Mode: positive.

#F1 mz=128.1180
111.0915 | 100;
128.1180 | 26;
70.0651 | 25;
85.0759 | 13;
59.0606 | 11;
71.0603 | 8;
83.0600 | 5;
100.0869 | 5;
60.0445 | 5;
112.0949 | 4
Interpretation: Ion formula C6H14N3+; adduct and structure open. (p = 1.00). RT = 623 s.
Peak formulas, by exact mass: 128.1180: C6H14N3+ (precursor); 111.0915: C6H11N2+; 100.0869: C4H10N3+; 85.0759: C4H9N2+; 83.0600: C4H7N2+; 71.0603: C3H7N2+; 70.0651: C4H8N+; 59.0606: C2H7N2+
Structure candidates for C6H13N3 [M+H]+, most likely first: 2-(2-methyl-4,5-dihydroimidazol-1-yl)ethanamine, CC1=NCCN1CCN: 0.10; something else: 0.90

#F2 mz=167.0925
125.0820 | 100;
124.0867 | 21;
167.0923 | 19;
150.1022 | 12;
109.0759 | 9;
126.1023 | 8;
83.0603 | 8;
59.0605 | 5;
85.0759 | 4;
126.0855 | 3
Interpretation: Likely formula C7H10N4O ([M+H]+, ion C7H11N4O+). Class: Organonitrogen compounds. (p = 0.95). RT = 624 s.
Peak formulas, by exact mass: 167.0923: C7H11N4O+ (precursor); 125.0820: C5H9N4+; 124.0867: C6H10N3+; 109.0759: C6H9N2+; 85.0759: C4H9N2+; 83.0603: C4H7N2+; 59.0605: C2H7N2+
Structure candidates for C7H10N4O [M+H]+, most likely first: CC(=O)Nc1nc(C)nc(C)n1 (in silico): 0.06; CC(=O)Nc1nnc(C)c(C)n1 (in silico): 0.05; N-[6-(methylamino)pyrimidin-4-yl]acetamide, CNc1cc(NC(C)=O)ncn1: 0.04; something else: 0.85

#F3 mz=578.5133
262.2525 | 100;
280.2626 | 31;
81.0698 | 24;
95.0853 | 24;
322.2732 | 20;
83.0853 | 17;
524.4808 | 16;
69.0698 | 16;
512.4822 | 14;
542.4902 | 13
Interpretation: Ion formula C36H68NO4+; adduct and structure open. (p = 1.00). RT = 625 s.
Peak formulas, by exact mass: 524.4808: C36H62NO+; 512.4822: C35H62NO+; 322.2732: C20H36NO2+; 280.2626: C18H34NO+; 262.2525: C18H32N+; 95.0853: C7H11+; 83.0853: C6H11+; 81.0698: C6H9+; 69.0698: C5H9+

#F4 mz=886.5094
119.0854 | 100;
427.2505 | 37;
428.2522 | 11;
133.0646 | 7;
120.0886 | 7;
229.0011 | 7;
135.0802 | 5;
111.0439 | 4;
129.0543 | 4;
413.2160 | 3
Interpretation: Unassigned. RT = 627 s

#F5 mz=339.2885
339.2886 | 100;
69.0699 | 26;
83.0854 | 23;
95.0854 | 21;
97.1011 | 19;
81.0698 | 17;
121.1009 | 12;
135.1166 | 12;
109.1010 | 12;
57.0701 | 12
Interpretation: Ion formula C21H39O3+; adduct and structure open. Class: Glycerolipids. (p = 1.00). RT = 628 s.
Peak formulas, by exact mass: 339.2886: C21H39O3+ (precursor); 135.1166: C10H15+; 121.1009: C9H13+; 109.1010: C8H13+; 97.1011: C7H13+; 95.0854: C7H11+; 83.0854: C6H11+; 81.0698: C6H9+; 69.0699: C5H9+; 57.0701: C4H9+

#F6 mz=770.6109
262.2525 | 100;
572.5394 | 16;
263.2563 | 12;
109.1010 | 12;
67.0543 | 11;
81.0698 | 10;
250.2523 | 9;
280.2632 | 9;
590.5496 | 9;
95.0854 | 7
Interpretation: Likely formula C44H83NO9 ([M+H]+, ion C44H84NO9+). Class: Sphingolipids. (p = 0.99). RT = 629 s.
Peak formulas, by exact mass: 590.5496: C38H72NO3+; 572.5394: C38H70NO2+; 280.2632: C18H34NO+; 262.2525: C18H32N+; 250.2523: C17H32N+; 109.1010: C8H13+; 95.0854: C7H11+; 81.0698: C6H9+; 67.0543: C5H7+

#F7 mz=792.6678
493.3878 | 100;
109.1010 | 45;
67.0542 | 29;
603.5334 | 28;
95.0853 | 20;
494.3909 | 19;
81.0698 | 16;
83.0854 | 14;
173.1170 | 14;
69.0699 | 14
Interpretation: Tentative composition C48H90NO7+. RT = 630 s.
Peak formulas, by exact mass: 603.5334: C39H71O4+; 493.3878: C30H53O5+; 173.1170: C9H17O3+; 109.1010: C8H13+; 95.0853: C7H11+; 83.0854: C6H11+; 81.0698: C6H9+; 69.0699: C5H9+; 67.0542: C5H7+

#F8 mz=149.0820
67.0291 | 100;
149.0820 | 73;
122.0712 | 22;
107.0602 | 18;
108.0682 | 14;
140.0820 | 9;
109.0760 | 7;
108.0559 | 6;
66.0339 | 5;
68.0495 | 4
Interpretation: Ion formula C7H9N4+; adduct and structure open. (p = 1.00). RT = 630 s.
Peak formulas, by exact mass: 149.0820: C7H9N4+ (precursor); 122.0712: C6H8N3+; 109.0760: C6H9N2+; 108.0682: C6H8N2+•; 108.0559: C5H6N3+; 107.0602: C6H7N2+; 67.0291: C3H3N2+; 66.0339: C4H4N+

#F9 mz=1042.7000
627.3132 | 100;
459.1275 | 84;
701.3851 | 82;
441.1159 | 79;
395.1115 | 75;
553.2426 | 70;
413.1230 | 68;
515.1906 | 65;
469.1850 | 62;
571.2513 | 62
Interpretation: Unassigned. RT = 631 s

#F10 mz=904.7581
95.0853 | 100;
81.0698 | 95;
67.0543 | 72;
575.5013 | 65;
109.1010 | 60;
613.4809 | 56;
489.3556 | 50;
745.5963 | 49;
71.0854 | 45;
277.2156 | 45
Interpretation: Tentative composition C55H102NO8+. RT = 632 s.
Peak formulas, by exact mass: 745.5963: C46H81O7+; 575.5013: C37H67O4+; 489.3556: C30H49O5+; 277.2156: C18H29O2+; 109.1010: C8H13+; 95.0853: C7H11+; 81.0698: C6H9+; 71.0854: C5H11+; 67.0543: C5H7+

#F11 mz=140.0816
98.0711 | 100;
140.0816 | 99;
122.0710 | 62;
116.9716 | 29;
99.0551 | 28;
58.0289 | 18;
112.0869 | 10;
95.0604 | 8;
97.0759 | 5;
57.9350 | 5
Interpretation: Likely formula C6H9N3O ([M+H]+, ion C6H10N3O+). (p = 0.85). RT = 632 s.
Peak formulas, by exact mass: 140.0816: C6H10N3O+ (precursor); 122.0710: C6H8N3+; 112.0869: C5H10N3+; 99.0551: C4H7N2O+; 98.0711: C4H8N3+; 97.0759: C5H9N2+; 95.0604: C5H7N2+; 58.0289: C2H4NO+

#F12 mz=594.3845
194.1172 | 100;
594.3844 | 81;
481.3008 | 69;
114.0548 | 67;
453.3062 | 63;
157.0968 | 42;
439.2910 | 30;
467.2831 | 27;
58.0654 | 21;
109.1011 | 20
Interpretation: Likely formula C30H51N5O7 ([M+H]+, ion C30H52N5O7+). Class: Peptidomimetics. (p = 0.97). RT = 633 s.
Peak formulas, by exact mass: 594.3844: C30H52N5O7+ (precursor); 481.3008: C24H41N4O6+; 453.3062: C23H41N4O5+; 439.2910: C22H39N4O5+; 194.1172: C11H16NO2+; 157.0968: C7H13N2O2+; 114.0548: C5H8NO2+; 109.1011: C8H13+; 58.0654: C3H8N+
Structure candidates for C30H51N5O7 [M+H]+, most likely first: Destruxin B, CCC(C)C1N=C(O)C2CCCN2C(=O)C(CC(C)C)OC(=O)CCN=C(O)C(C)N(C)C(=O)C(C(C)C)N(C)C1=O: 0.30; Bursaphelocide-B, CCC(C)C1N=C(O)C2CCCN2C(=O)C(C(C)CC)OC(=O)CCN=C(O)C(C)N(C)C(=O)C(C(C)C)N(C)C1=O: 0.05; CCC(C)C1OC(=O)CCNC(=O)C(C)N(C)C(=O)C(C(C)C)N(C)C(=O)C(CC(C)C)NC(=O)C2CCCN2C1=O: 0.03; something else: 0.62

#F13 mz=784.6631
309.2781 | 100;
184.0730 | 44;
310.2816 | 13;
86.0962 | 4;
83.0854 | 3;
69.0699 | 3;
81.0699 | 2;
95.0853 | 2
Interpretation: Not annotated. RT = 642 s

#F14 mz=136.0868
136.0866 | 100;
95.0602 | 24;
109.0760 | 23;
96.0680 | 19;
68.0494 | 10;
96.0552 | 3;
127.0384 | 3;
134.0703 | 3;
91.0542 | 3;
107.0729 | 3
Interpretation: Ion formula C7H10N3+; adduct and structure open. (p = 1.00). RT = 642 s.
Peak formulas, by exact mass: 136.0866: C7H10N3+ (precursor); 109.0760: C6H9N2+; 96.0552: C4H6N3+; 95.0602: C5H7N2+; 68.0494: C4H6N+

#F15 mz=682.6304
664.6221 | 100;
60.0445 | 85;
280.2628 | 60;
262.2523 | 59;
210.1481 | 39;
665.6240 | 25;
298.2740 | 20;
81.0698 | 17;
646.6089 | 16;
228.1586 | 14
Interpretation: Likely formula C42H83NO5 ([M+H]+, ion C42H84NO5+). (p = 0.99). RT = 643 s.
Peak formulas, by exact mass: 664.6221: C42H82NO4+; 298.2740: C18H36NO2+; 280.2628: C18H34NO+; 262.2523: C18H32N+; 228.1586: C12H22NO3+; 210.1481: C12H20NO2+; 81.0698: C6H9+; 60.0445: C2H6NO+

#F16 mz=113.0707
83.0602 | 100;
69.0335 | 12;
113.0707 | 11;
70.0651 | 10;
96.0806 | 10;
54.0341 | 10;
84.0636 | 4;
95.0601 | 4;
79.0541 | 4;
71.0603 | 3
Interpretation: Likely formula C5H8N2O ([M+H]+, ion C5H9N2O+). (p = 0.92). RT = 645 s.
Peak formulas, by exact mass: 113.0707: C5H9N2O+ (precursor); 95.0601: C5H7N2+; 83.0602: C4H7N2+; 70.0651: C4H8N+; 69.0335: C4H5O+; 54.0341: C3H4N+
Structure candidates for C5H8N2O [M+H]+, most likely first: 2H-pyrimidin-1-ylmethanol, OCN1C=CC=NC1: 0.28; something else: 0.72

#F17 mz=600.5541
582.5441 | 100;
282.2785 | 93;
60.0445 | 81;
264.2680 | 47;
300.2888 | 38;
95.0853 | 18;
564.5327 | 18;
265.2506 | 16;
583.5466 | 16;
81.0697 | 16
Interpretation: Likely formula C36H73NO5 ([M+H]+, ion C36H74NO5+). (p = 0.99). RT = 645 s.
Peak formulas, by exact mass: 582.5441: C36H72NO4+; 564.5327: C36H70NO3+; 300.2888: C18H38NO2+; 282.2785: C18H36NO+; 264.2680: C18H34N+; 95.0853: C7H11+; 81.0697: C6H9+; 60.0445: C2H6NO+

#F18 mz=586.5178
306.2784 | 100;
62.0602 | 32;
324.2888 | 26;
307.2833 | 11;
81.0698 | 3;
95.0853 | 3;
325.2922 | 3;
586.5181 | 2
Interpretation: Likely formula C38H67NO3 ([M+H]+, ion C38H68NO3+). Class: Fatty Acyls. (p = 0.92). RT = 648 s.
Peak formulas, by exact mass: 586.5181: C38H68NO3+ (precursor); 324.2888: C20H38NO2+; 306.2784: C20H36NO+; 62.0602: C2H8NO+
Structure candidates for C38H67NO3 [M+H]+, most likely first: CCCCCC=CCC=CCCCCCCCC(=O)NCCOC(=O)CCCCCCCC=CCC=CCCCCC (in silico): 0.17; CCCCCC=CCC=CCCCCCCCC(=O)N(CCO)C(=O)CCCCCCCC=CCC=CCCCCC: 0.14; something else: 0.69

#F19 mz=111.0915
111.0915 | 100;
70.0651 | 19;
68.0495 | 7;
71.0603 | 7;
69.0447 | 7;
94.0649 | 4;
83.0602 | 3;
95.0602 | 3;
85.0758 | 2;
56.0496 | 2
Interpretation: Ion formula C6H11N2+; adduct and structure open. (p = 1.00). RT = 649 s.
Peak formulas, by exact mass: 111.0915: C6H11N2+ (precursor); 95.0602: C5H7N2+; 94.0649: C6H8N+; 85.0758: C4H9N2+; 83.0602: C4H7N2+; 71.0603: C3H7N2+; 70.0651: C4H8N+; 69.0447: C3H5N2+; 68.0495: C4H6N+; 56.0496: C3H6N+

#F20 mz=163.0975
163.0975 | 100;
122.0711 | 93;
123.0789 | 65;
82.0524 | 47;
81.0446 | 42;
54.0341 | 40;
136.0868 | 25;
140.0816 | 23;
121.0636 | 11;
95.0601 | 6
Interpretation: Ion formula C8H11N4+; adduct and structure open. (p = 1.00). RT = 650 s.
Peak formulas, by exact mass: 163.0975: C8H11N4+ (precursor); 136.0868: C7H10N3+; 123.0789: C6H9N3+•; 122.0711: C6H8N3+; 121.0636: C6H7N3+•; 95.0601: C5H7N2+; 81.0446: C4H5N2+; 54.0341: C3H4N+

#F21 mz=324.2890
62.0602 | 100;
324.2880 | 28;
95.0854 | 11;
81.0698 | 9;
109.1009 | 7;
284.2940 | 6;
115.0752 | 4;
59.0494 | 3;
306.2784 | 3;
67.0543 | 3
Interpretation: Ion formula C20H38NO2+; adduct and structure open. Class: Organonitrogen compounds. (p = 1.00). RT = 651 s.
Peak formulas, by exact mass: 324.2880: C20H38NO2+ (precursor); 109.1009: C8H13+; 95.0854: C7H11+; 81.0698: C6H9+; 62.0602: C2H8NO+

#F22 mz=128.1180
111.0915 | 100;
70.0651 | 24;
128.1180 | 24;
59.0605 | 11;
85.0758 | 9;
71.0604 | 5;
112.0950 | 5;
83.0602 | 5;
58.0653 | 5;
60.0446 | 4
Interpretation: Ion formula C6H14N3+; adduct and structure open. (p = 1.00). RT = 651 s.
Peak formulas, by exact mass: 128.1180: C6H14N3+ (precursor); 111.0915: C6H11N2+; 85.0758: C4H9N2+; 83.0602: C4H7N2+; 71.0604: C3H7N2+; 70.0651: C4H8N+; 59.0605: C2H7N2+; 58.0653: C3H8N+
Structure candidates for C6H13N3 [M+H]+, most likely first: 2-(2-methyl-4,5-dihydroimidazol-1-yl)ethanamine, CC1=NCCN1CCN: 0.10; something else: 0.90

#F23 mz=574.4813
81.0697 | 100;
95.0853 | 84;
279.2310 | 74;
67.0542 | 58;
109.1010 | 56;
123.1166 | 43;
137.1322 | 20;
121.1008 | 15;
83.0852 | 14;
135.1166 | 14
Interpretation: Ion formula C36H64NO4+; adduct and structure open. (p = 0.97). RT = 654 s.
Peak formulas, by exact mass: 279.2310: C18H31O2+; 137.1322: C10H17+; 135.1166: C10H15+; 123.1166: C9H15+; 121.1008: C9H13+; 109.1010: C8H13+; 95.0853: C7H11+; 83.0852: C6H11+; 81.0697: C6H9+; 67.0542: C5H7+

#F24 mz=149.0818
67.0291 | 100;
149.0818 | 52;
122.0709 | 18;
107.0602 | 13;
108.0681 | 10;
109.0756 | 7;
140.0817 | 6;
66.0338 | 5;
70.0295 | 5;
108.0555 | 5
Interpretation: Ion formula C7H9N4+; adduct and structure open. (p = 1.00). RT = 655 s.
Peak formulas, by exact mass: 149.0818: C7H9N4+ (precursor); 122.0709: C6H8N3+; 109.0756: C6H9N2+; 108.0555: C5H6N3+; 107.0602: C6H7N2+; 67.0291: C3H3N2+; 66.0338: C4H4N+

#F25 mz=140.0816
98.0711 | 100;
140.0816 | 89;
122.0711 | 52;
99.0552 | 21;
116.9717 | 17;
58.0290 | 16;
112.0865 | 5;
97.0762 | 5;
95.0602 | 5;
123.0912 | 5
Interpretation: Likely formula C6H9N3O ([M+H]+, ion C6H10N3O+). (p = 0.85). RT = 656 s.
Peak formulas, by exact mass: 140.0816: C6H10N3O+ (precursor); 122.0711: C6H8N3+; 112.0865: C5H10N3+; 99.0552: C4H7N2O+; 98.0711: C4H8N3+; 97.0762: C5H9N2+; 95.0602: C5H7N2+; 58.0290: C2H4NO+

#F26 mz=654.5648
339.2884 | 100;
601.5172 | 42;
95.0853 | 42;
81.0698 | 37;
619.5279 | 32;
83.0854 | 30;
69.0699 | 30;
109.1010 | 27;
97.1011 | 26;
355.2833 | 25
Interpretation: Ion formula C39H76NO6+; adduct and structure open. (p = 0.96). RT = 657 s.
Peak formulas, by exact mass: 619.5279: C39H71O5+; 601.5172: C39H69O4+; 355.2833: C21H39O4+; 339.2884: C21H39O3+; 109.1010: C8H13+; 97.1011: C7H13+; 95.0853: C7H11+; 83.0854: C6H11+; 81.0698: C6H9+; 69.0699: C5H9+

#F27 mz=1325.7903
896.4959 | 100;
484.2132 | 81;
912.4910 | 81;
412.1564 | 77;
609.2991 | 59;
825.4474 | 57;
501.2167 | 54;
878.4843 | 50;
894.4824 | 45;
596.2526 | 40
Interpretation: Unassigned. RT = 658 s

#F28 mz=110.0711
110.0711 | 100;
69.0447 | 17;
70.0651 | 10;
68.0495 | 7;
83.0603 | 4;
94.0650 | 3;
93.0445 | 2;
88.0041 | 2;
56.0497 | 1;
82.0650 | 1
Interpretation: Ion formula C5H8N3+; adduct and structure open. (p = 1.00). RT = 659 s.
Peak formulas, by exact mass: 110.0711: C5H8N3+ (precursor); 93.0445: C5H5N2+; 83.0603: C4H7N2+; 70.0651: C4H8N+; 69.0447: C3H5N2+; 68.0495: C4H6N+; 56.0497: C3H6N+

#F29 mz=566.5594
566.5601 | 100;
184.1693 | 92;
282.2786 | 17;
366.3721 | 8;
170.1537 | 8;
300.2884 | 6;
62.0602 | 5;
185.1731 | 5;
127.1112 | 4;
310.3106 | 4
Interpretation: Likely formula C35H71N3O2 ([M+H]+, ion C35H72N3O2+). Class: Fatty Acyls. (p = 0.87). RT = 662 s.
Peak formulas, by exact mass: 566.5601: C35H72N3O2+ (precursor); 366.3721: C24H48NO+; 310.3106: C20H40NO+; 300.2884: C18H38NO2+; 282.2786: C18H36NO+; 184.1693: C11H22NO+; 170.1537: C10H20NO+; 127.1112: C8H15O+; 62.0602: C2H8NO+
Structure candidates for C35H71N3O2 [M+H]+, most likely first: CCCCCCCCCCCCCCCCCCCC(=O)NCCCCNCCCNC(=O)CCCCCCC (in silico): 0.14; something else: 0.86

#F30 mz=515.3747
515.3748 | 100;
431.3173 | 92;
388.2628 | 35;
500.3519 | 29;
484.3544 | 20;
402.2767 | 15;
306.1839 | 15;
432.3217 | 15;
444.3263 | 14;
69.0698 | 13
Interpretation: No confident match or formula. RT = 667 s

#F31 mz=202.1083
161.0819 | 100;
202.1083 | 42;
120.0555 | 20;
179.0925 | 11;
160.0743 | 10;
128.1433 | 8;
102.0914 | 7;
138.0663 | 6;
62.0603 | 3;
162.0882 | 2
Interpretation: Ion formula C10H12N5+; adduct and structure open. (p = 0.99). RT = 669 s.
Peak formulas, by exact mass: 202.1083: C10H12N5+ (precursor); 161.0819: C8H9N4+; 120.0555: C6H6N3+

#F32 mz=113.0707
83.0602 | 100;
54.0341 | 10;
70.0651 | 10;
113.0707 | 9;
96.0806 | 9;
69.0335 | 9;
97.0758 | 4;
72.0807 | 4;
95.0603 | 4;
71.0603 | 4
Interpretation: Likely formula C5H8N2O ([M+H]+, ion C5H9N2O+). (p = 0.92). RT = 670 s.
Peak formulas, by exact mass: 113.0707: C5H9N2O+ (precursor); 95.0603: C5H7N2+; 83.0602: C4H7N2+; 70.0651: C4H8N+; 69.0335: C4H5O+; 54.0341: C3H4N+
Structure candidates for C5H8N2O [M+H]+, most likely first: 2H-pyrimidin-1-ylmethanol, OCN1C=CC=NC1: 0.28; something else: 0.72

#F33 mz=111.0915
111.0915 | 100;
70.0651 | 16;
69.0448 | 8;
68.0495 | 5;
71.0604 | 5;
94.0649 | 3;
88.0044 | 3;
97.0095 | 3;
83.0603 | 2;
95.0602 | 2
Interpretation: Ion formula C6H11N2+; adduct and structure open. (p = 1.00). RT = 671 s.
Peak formulas, by exact mass: 111.0915: C6H11N2+ (precursor); 95.0602: C5H7N2+; 94.0649: C6H8N+; 83.0603: C4H7N2+; 71.0604: C3H7N2+; 70.0651: C4H8N+; 69.0448: C3H5N2+; 68.0495: C4H6N+

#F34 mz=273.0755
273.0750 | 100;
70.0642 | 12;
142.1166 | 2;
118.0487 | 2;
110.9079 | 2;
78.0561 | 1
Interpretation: Not annotated. RT = 672 s

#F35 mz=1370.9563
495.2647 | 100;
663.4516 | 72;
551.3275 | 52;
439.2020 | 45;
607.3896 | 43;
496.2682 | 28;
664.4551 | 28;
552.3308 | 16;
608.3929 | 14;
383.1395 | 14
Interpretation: No annotation. RT = 674 s

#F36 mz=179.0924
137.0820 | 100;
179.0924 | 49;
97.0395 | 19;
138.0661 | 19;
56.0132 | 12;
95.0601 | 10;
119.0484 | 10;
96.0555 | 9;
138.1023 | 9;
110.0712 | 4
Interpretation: Ion formula C8H11N4O+; adduct and structure open. (p = 0.97). RT = 674 s.
Peak formulas, by exact mass: 179.0924: C8H11N4O+ (precursor); 138.0661: C6H8N3O+; 137.0820: C6H9N4+; 110.0712: C5H8N3+; 97.0395: C4H5N2O+; 96.0555: C4H6N3+; 95.0601: C5H7N2+; 56.0132: C2H2NO+

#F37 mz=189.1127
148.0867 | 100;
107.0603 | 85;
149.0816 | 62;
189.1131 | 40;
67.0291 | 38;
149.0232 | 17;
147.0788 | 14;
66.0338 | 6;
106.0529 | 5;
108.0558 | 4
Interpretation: Ion formula C10H13N4+; adduct and structure open. (p = 0.97). RT = 674 s.
Peak formulas, by exact mass: 189.1131: C10H13N4+ (precursor); 149.0816: C7H9N4+; 148.0867: C8H10N3+; 147.0788: C8H9N3+•; 108.0558: C5H6N3+; 107.0603: C6H7N2+; 67.0291: C3H3N2+; 66.0338: C4H4N+

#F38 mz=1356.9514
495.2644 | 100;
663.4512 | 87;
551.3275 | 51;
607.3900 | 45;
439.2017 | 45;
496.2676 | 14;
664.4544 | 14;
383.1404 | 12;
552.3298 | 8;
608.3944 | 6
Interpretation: Unknown. RT = 675 s

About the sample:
Source: Alternaria
Instrument: Q Exactive
This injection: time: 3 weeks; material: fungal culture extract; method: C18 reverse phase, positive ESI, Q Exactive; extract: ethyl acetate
Title: Chemical and Genetic Fungal Diversity
Keywords: LCMS, ALTERNARIA
Accession: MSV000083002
